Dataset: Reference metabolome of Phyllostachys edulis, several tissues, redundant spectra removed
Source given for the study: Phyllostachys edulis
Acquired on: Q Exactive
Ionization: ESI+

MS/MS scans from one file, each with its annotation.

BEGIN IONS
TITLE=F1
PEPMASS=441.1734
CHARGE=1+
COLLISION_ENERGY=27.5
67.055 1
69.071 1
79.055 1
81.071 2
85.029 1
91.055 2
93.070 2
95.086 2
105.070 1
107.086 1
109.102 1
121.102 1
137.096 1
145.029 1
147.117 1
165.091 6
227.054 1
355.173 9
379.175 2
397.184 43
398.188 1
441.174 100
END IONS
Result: Likely formula C19H30O10 ([M+Na]+, ion C19H30NaO10+).
Annotated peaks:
- 441.174 = C19H30NaO10+ precursor
- 397.184 = C18H30NaO8+
- 355.173 = C16H28NaO7+
- 165.091 = C10H13O2+
- 95.086 = C7H11+
- 93.070 = C7H9+
- 81.071 = C6H9+

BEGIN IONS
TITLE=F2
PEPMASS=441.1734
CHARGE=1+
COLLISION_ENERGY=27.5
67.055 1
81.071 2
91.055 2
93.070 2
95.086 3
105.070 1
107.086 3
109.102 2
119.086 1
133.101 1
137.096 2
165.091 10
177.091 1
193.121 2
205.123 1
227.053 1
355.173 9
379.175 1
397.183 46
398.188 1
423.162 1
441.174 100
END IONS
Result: Likely formula C19H30O10 ([M+Na]+, ion C19H30NaO10+).
Annotated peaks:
- 441.174 = C19H30NaO10+ precursor
- 397.183 = C18H30NaO8+
- 355.173 = C16H28NaO7+
- 165.091 = C10H13O2+
- 137.096 = C9H13O+
- 109.102 = C8H13+
- 107.086 = C8H11+
- 95.086 = C7H11+
- 93.070 = C7H9+
- 81.071 = C6H9+

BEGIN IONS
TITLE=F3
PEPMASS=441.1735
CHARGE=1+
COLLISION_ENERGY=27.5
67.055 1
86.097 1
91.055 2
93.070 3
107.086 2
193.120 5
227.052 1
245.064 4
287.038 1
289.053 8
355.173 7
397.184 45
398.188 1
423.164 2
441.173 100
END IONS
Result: Likely formula C19H30O10 ([M+Na]+, ion C19H30NaO10+).
Annotated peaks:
- 441.173 = C19H30NaO10+ precursor
- 423.164 = C19H28NaO9+
- 397.184 = C18H30NaO8+
- 355.173 = C16H28NaO7+
- 289.053 = C9H14NaO9+
- 245.064 = C8H14NaO7+
- 193.120 = C10H18NaO2+
- 107.086 = C8H11+
- 93.070 = C7H9+

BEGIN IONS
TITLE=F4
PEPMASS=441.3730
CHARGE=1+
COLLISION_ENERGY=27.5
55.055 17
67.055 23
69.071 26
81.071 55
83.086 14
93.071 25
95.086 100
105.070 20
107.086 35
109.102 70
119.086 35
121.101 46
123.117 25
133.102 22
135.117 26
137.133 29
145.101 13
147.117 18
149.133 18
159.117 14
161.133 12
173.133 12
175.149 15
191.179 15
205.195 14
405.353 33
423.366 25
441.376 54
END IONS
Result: Composition C30H49O2+; not identified further. Likely class: Prenol lipids.
Possible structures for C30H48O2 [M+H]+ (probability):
- allobetulone, CC1(C)CCC23CCC4(C)C(CCC5C6(C)CCC(=O)C(C)(C)C6CCC54C)C2C1OC3: 8%
- Betulinaldehyde, C=C(C)C1CCC2(C=O)CCC3(C)C(CCC4C5(C)CCC(O)C(C)(C)C5CCC43C)C12: 4%
- CC1(C)CCC23CCC4(C)C(CCC5C6(C)C(=O)CCC(C)(C)C6CCC54C)C2C1OC3: 4%
- C=C(C=O)C1CCC2(C)CCC3(C)C(CCC4C5(C)CCC(O)C(C)(C)C5CCC43C)C12: 3%
- none of these: 81%
Annotated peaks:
- 441.376 = C30H49O2+ precursor
- 405.353 = C30H45+
- 205.195 = C15H25+
- 191.179 = C14H23+
- 175.149 = C13H19+
- 173.133 = C13H17+
- 161.133 = C12H17+
- 159.117 = C12H15+
- 149.133 = C11H17+
- 147.117 = C11H15+
- 145.101 = C11H13+
- 137.133 = C10H17+
- 135.117 = C10H15+
- 133.102 = C10H13+
- 123.117 = C9H15+
- 121.101 = C9H13+
- 119.086 = C9H11+
- 109.102 = C8H13+
- 107.086 = C8H11+
- 105.070 = C8H9+
- 95.086 = C7H11+
- 93.071 = C7H9+
- 83.086 = C6H11+
- 81.071 = C6H9+
- 69.071 = C5H9+
- 67.055 = C5H7+
- 55.055 = C4H7+

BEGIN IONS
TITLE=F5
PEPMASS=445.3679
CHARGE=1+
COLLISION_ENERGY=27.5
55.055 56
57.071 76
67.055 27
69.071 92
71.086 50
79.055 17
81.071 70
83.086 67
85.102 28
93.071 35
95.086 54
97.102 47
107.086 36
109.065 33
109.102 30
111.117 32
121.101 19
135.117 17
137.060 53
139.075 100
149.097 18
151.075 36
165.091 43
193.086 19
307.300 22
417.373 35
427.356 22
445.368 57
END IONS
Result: Composition C29H49O3+; not identified further.
Possible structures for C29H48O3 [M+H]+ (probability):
- CC(=CC(=O)c1c(C)c(O)c(C)c(C)c1O)CCCC(C)CCCC(C)CCCC(C)C: 6%
- CC(=CCC1=C(C)C(=O)C2(C)OC2(C)C1=O)CCCC(C)CCCC(C)CCCC(C)C: 3%
- Cc1c(C)c2c(c(C=O)c1O)CCC(C)(CCCC(C)CCCC(C)CCCC(C)C)O2: 3%
- Cc1cc2c(c(C)c1O)C(=O)CC(C)(CCCC(C)CCCC(C)CCCCC(C)C)O2 (in silico): 3%
- none of these: 85%
Annotated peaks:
- 445.368 = C29H49O3+ precursor
- 417.373 = C28H49O2+
- 307.300 = C21H39O+
- 193.086 = C11H13O3+
- 165.091 = C10H13O2+
- 151.075 = C9H11O2+
- 149.097 = C10H13O+
- 139.075 = C8H11O2+
- 137.060 = C8H9O2+
- 135.117 = C10H15+
- 121.101 = C9H13+
- 111.117 = C8H15+
- 109.102 = C8H13+
- 109.065 = C7H9O+
- 107.086 = C8H11+
- 97.102 = C7H13+
- 95.086 = C7H11+
- 93.071 = C7H9+
- 85.102 = C6H13+
- 83.086 = C6H11+
- 81.071 = C6H9+
- 79.055 = C6H7+
- 71.086 = C5H11+
- 69.071 = C5H9+
- 67.055 = C5H7+
- 57.071 = C4H9+
- 55.055 = C4H7+

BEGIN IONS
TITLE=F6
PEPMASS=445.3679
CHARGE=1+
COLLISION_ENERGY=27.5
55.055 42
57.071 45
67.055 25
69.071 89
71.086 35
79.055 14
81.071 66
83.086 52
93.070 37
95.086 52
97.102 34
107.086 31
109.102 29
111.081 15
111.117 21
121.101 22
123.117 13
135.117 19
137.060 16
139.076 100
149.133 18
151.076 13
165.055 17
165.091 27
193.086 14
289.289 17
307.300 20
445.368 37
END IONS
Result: Composition C29H49O3+; not identified further.
Possible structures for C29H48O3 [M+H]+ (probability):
- Cc1c(C)c2c(c(C=O)c1O)CCC(C)(CCCC(C)CCCC(C)CCCC(C)C)O2: 8%
- CC(=CCC1=C(C)C(=O)C2(C)OC2(C)C1=O)CCCC(C)CCCC(C)CCCC(C)C: 4%
- none of these: 88%
Annotated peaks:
- 445.368 = C29H49O3+ precursor
- 307.300 = C21H39O+
- 289.289 = C21H37+
- 193.086 = C11H13O3+
- 165.091 = C10H13O2+
- 165.055 = C9H9O3+
- 151.076 = C9H11O2+
- 149.133 = C11H17+
- 139.076 = C8H11O2+
- 137.060 = C8H9O2+
- 135.117 = C10H15+
- 123.117 = C9H15+
- 121.101 = C9H13+
- 111.117 = C8H15+
- 111.081 = C7H11O+
- 109.102 = C8H13+
- 107.086 = C8H11+
- 97.102 = C7H13+
- 95.086 = C7H11+
- 93.070 = C7H9+
- 83.086 = C6H11+
- 81.071 = C6H9+
- 79.055 = C6H7+
- 71.086 = C5H11+
- 69.071 = C5H9+
- 67.055 = C5H7+
- 57.071 = C4H9+
- 55.055 = C4H7+

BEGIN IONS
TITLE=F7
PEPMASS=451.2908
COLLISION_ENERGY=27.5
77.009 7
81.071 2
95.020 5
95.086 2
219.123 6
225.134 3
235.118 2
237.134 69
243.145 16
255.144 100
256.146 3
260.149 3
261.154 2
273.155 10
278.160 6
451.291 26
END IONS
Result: No confident match or formula.

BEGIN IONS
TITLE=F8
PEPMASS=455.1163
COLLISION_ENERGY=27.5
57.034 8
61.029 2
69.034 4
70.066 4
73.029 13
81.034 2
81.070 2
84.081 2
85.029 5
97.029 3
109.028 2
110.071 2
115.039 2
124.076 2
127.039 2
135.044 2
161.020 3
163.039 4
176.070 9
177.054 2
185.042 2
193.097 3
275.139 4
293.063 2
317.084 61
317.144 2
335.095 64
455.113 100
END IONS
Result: No confident match or formula.

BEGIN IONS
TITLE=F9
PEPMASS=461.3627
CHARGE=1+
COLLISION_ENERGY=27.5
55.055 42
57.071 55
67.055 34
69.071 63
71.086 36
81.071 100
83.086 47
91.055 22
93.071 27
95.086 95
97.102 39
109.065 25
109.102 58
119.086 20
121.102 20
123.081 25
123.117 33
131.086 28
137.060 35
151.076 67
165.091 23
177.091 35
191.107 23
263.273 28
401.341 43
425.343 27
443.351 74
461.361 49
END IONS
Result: Composition C29H49O4+; not identified further.
Annotated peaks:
- 461.361 = C29H49O4+ precursor
- 425.343 = C29H45O2+
- 401.341 = C27H45O2+
- 263.273 = C19H35+
- 191.107 = C12H15O2+
- 177.091 = C11H13O2+
- 165.091 = C10H13O2+
- 151.076 = C9H11O2+
- 137.060 = C8H9O2+
- 131.086 = C10H11+
- 123.117 = C9H15+
- 123.081 = C8H11O+
- 121.102 = C9H13+
- 119.086 = C9H11+
- 109.102 = C8H13+
- 109.065 = C7H9O+
- 97.102 = C7H13+
- 95.086 = C7H11+
- 93.071 = C7H9+
- 91.055 = C7H7+
- 83.086 = C6H11+
- 81.071 = C6H9+
- 71.086 = C5H11+
- 69.071 = C5H9+
- 67.055 = C5H7+
- 57.071 = C4H9+
- 55.055 = C4H7+

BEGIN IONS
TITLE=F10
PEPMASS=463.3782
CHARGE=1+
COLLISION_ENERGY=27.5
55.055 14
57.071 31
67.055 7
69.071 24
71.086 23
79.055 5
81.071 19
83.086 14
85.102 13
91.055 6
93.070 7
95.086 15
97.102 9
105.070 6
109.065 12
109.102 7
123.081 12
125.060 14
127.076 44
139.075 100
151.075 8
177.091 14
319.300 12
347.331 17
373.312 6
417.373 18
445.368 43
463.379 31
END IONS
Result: Composition C29H51O4+; not identified further.
Annotated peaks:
- 463.379 = C29H51O4+ precursor
- 445.368 = C29H49O3+
- 417.373 = C28H49O2+
- 373.312 = C25H41O2+
- 347.331 = C24H43O+
- 319.300 = C22H39O+
- 177.091 = C11H13O2+
- 151.075 = C9H11O2+
- 139.075 = C8H11O2+
- 127.076 = C7H11O2+
- 125.060 = C7H9O2+
- 123.081 = C8H11O+
- 109.102 = C8H13+
- 109.065 = C7H9O+
- 105.070 = C8H9+
- 97.102 = C7H13+
- 95.086 = C7H11+
- 93.070 = C7H9+
- 91.055 = C7H7+
- 85.102 = C6H13+
- 83.086 = C6H11+
- 81.071 = C6H9+
- 79.055 = C6H7+
- 71.086 = C5H11+
- 69.071 = C5H9+
- 67.055 = C5H7+
- 57.071 = C4H9+
- 55.055 = C4H7+

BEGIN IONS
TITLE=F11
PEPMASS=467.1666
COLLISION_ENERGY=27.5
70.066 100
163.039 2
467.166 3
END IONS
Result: No confident match or formula.

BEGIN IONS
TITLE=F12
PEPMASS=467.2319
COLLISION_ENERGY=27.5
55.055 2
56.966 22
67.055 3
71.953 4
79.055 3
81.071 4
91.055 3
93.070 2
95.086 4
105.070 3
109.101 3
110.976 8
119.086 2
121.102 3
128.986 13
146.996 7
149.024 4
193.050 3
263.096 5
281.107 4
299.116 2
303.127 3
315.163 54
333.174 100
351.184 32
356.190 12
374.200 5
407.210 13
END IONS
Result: Not annotated.

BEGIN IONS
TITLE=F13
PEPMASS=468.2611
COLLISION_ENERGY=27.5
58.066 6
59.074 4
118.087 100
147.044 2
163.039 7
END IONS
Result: No confident match or formula.

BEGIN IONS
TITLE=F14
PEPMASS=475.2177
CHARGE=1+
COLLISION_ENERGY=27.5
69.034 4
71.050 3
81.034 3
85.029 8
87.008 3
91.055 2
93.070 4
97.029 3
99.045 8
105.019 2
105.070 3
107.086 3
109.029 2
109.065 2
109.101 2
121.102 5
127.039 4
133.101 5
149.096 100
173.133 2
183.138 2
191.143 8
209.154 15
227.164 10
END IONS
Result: Composition C22H35O11+; not identified further.
Annotated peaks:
- 227.164 = C13H23O3+
- 209.154 = C13H21O2+
- 191.143 = C13H19O+
- 149.096 = C10H13O+
- 133.101 = C10H13+
- 121.102 = C9H13+
- 99.045 = C5H7O2+
- 85.029 = C4H5O2+
- 69.034 = C4H5O+

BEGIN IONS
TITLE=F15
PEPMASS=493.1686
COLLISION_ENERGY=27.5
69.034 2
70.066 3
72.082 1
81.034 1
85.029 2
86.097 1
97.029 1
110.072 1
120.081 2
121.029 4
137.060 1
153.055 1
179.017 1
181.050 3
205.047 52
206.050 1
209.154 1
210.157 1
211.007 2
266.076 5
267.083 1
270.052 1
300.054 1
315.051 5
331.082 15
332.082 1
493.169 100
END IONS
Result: Unknown.

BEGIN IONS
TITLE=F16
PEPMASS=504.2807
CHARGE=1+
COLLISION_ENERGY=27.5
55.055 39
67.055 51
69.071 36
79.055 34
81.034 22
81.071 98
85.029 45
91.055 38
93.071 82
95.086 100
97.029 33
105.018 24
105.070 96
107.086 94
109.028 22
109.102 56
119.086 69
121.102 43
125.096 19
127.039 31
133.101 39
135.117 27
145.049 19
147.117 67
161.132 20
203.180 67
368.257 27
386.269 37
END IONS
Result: Likely formula C24H38O10 ([M+NH4]+, ion C24H42NO10+).
Annotated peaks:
- 368.257 = C21H36O5+•
- 203.180 = C15H23+
- 161.132 = C12H17+
- 147.117 = C11H15+
- 145.049 = C6H9O4+
- 135.117 = C10H15+
- 133.101 = C10H13+
- 127.039 = C6H7O3+
- 125.096 = C8H13O+
- 121.102 = C9H13+
- 119.086 = C9H11+
- 109.102 = C8H13+
- 109.028 = C6H5O2+
- 107.086 = C8H11+
- 105.070 = C8H9+
- 105.018 = C3H5O4+
- 97.029 = C5H5O2+
- 95.086 = C7H11+
- 93.071 = C7H9+
- 91.055 = C7H7+
- 85.029 = C4H5O2+
- 81.071 = C6H9+
- 81.034 = C5H5O+
- 79.055 = C6H7+
- 69.071 = C5H9+
- 67.055 = C5H7+
- 55.055 = C4H7+

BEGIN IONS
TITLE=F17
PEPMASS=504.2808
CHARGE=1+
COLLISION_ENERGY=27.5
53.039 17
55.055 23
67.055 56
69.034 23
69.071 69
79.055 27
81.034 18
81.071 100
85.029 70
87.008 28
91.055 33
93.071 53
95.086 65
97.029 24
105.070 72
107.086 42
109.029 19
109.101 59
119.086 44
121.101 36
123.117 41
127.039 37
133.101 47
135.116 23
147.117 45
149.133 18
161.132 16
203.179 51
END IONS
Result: Likely formula C24H38O10 ([M+NH4]+, ion C24H42NO10+).
Annotated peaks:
- 203.179 = C15H23+
- 161.132 = C12H17+
- 149.133 = C11H17+
- 147.117 = C11H15+
- 135.116 = C10H15+
- 133.101 = C10H13+
- 127.039 = C6H7O3+
- 123.117 = C9H15+
- 121.101 = C9H13+
- 119.086 = C9H11+
- 109.101 = C8H13+
- 109.029 = C6H5O2+
- 107.086 = C8H11+
- 105.070 = C8H9+
- 97.029 = C5H5O2+
- 95.086 = C7H11+
- 93.071 = C7H9+
- 91.055 = C7H7+
- 87.008 = C3H3O3+
- 85.029 = C4H5O2+
- 81.071 = C6H9+
- 81.034 = C5H5O+
- 79.055 = C6H7+
- 69.071 = C5H9+
- 69.034 = C4H5O+
- 67.055 = C5H7+
- 55.055 = C4H7+
- 53.039 = C4H5+

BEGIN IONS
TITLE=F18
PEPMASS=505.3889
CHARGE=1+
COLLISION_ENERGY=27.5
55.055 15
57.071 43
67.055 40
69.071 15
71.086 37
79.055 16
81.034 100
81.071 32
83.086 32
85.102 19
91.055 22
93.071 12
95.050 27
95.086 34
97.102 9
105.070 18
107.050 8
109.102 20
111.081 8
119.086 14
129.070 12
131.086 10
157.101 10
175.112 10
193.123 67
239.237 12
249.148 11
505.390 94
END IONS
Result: Composition C31H53O5+; not identified further.
Annotated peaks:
- 505.390 = C31H53O5+ precursor
- 249.148 = C15H21O3+
- 239.237 = C16H31O+
- 193.123 = C12H17O2+
- 175.112 = C12H15O+
- 157.101 = C12H13+
- 131.086 = C10H11+
- 129.070 = C10H9+
- 119.086 = C9H11+
- 111.081 = C7H11O+
- 109.102 = C8H13+
- 107.050 = C7H7O+
- 105.070 = C8H9+
- 97.102 = C7H13+
- 95.086 = C7H11+
- 95.050 = C6H7O+
- 93.071 = C7H9+
- 91.055 = C7H7+
- 85.102 = C6H13+
- 83.086 = C6H11+
- 81.071 = C6H9+
- 81.034 = C5H5O+
- 79.055 = C6H7+
- 71.086 = C5H11+
- 69.071 = C5H9+
- 67.055 = C5H7+
- 57.071 = C4H9+
- 55.055 = C4H7+

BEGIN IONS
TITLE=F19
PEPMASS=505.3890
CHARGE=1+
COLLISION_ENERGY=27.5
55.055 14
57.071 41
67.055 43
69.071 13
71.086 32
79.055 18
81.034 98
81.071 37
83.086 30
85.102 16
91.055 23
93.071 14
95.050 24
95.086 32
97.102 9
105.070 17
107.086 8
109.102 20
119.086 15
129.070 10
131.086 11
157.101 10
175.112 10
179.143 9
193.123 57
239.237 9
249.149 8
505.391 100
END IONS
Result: Composition C31H53O5+; not identified further.
Annotated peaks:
- 505.391 = C31H53O5+ precursor
- 249.149 = C15H21O3+
- 239.237 = C16H31O+
- 193.123 = C12H17O2+
- 179.143 = C12H19O+
- 175.112 = C12H15O+
- 157.101 = C12H13+
- 131.086 = C10H11+
- 129.070 = C10H9+
- 119.086 = C9H11+
- 109.102 = C8H13+
- 107.086 = C8H11+
- 105.070 = C8H9+
- 97.102 = C7H13+
- 95.086 = C7H11+
- 95.050 = C6H7O+
- 93.071 = C7H9+
- 91.055 = C7H7+
- 85.102 = C6H13+
- 83.086 = C6H11+
- 81.071 = C6H9+
- 81.034 = C5H5O+
- 79.055 = C6H7+
- 71.086 = C5H11+
- 69.071 = C5H9+
- 67.055 = C5H7+
- 57.071 = C4H9+
- 55.055 = C4H7+

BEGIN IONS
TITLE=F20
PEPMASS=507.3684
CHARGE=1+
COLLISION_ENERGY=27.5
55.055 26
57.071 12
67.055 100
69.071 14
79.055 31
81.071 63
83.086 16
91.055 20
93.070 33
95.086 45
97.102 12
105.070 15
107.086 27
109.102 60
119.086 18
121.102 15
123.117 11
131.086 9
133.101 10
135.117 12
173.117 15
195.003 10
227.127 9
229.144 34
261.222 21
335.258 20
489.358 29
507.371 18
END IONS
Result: Composition C30H51O6+; not identified further.
Annotated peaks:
- 507.371 = C30H51O6+ precursor
- 489.358 = C30H49O5+
- 335.258 = C21H35O3+
- 261.222 = C18H29O+
- 229.144 = C12H21O4+
- 227.127 = C12H19O4+
- 173.117 = C9H17O3+
- 135.117 = C10H15+
- 133.101 = C10H13+
- 131.086 = C10H11+
- 123.117 = C9H15+
- 121.102 = C9H13+
- 119.086 = C9H11+
- 109.102 = C8H13+
- 107.086 = C8H11+
- 105.070 = C8H9+
- 97.102 = C7H13+
- 95.086 = C7H11+
- 93.070 = C7H9+
- 91.055 = C7H7+
- 83.086 = C6H11+
- 81.071 = C6H9+
- 79.055 = C6H7+
- 69.071 = C5H9+
- 67.055 = C5H7+
- 57.071 = C4H9+
- 55.055 = C4H7+

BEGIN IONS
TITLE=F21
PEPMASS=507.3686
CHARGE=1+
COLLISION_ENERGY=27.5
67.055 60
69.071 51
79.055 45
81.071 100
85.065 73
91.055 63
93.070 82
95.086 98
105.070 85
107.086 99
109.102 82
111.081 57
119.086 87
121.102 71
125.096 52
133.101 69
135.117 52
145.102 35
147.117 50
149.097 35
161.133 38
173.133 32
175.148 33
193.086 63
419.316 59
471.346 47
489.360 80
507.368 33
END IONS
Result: Composition C30H51O6+; not identified further.
Annotated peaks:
- 507.368 = C30H51O6+ precursor
- 489.360 = C30H49O5+
- 471.346 = C30H47O4+
- 419.316 = C26H43O4+
- 193.086 = C11H13O3+
- 175.148 = C13H19+
- 173.133 = C13H17+
- 161.133 = C12H17+
- 149.097 = C10H13O+
- 147.117 = C11H15+
- 145.102 = C11H13+
- 135.117 = C10H15+
- 133.101 = C10H13+
- 125.096 = C8H13O+
- 121.102 = C9H13+
- 119.086 = C9H11+
- 111.081 = C7H11O+
- 109.102 = C8H13+
- 107.086 = C8H11+
- 105.070 = C8H9+
- 95.086 = C7H11+
- 93.070 = C7H9+
- 91.055 = C7H7+
- 85.065 = C5H9O+
- 81.071 = C6H9+
- 79.055 = C6H7+
- 69.071 = C5H9+
- 67.055 = C5H7+

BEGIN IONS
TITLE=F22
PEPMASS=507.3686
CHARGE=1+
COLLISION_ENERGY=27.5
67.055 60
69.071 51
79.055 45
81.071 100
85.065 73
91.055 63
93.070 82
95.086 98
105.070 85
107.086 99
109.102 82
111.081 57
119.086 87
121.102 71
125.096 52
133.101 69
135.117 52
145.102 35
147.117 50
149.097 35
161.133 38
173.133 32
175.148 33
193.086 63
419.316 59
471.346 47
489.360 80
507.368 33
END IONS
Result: Composition C30H51O6+; not identified further.
Annotated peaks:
- 507.368 = C30H51O6+ precursor
- 489.360 = C30H49O5+
- 471.346 = C30H47O4+
- 419.316 = C26H43O4+
- 193.086 = C11H13O3+
- 175.148 = C13H19+
- 173.133 = C13H17+
- 161.133 = C12H17+
- 149.097 = C10H13O+
- 147.117 = C11H15+
- 145.102 = C11H13+
- 135.117 = C10H15+
- 133.101 = C10H13+
- 125.096 = C8H13O+
- 121.102 = C9H13+
- 119.086 = C9H11+
- 111.081 = C7H11O+
- 109.102 = C8H13+
- 107.086 = C8H11+
- 105.070 = C8H9+
- 95.086 = C7H11+
- 93.070 = C7H9+
- 91.055 = C7H7+
- 85.065 = C5H9O+
- 81.071 = C6H9+
- 79.055 = C6H7+
- 69.071 = C5H9+
- 67.055 = C5H7+
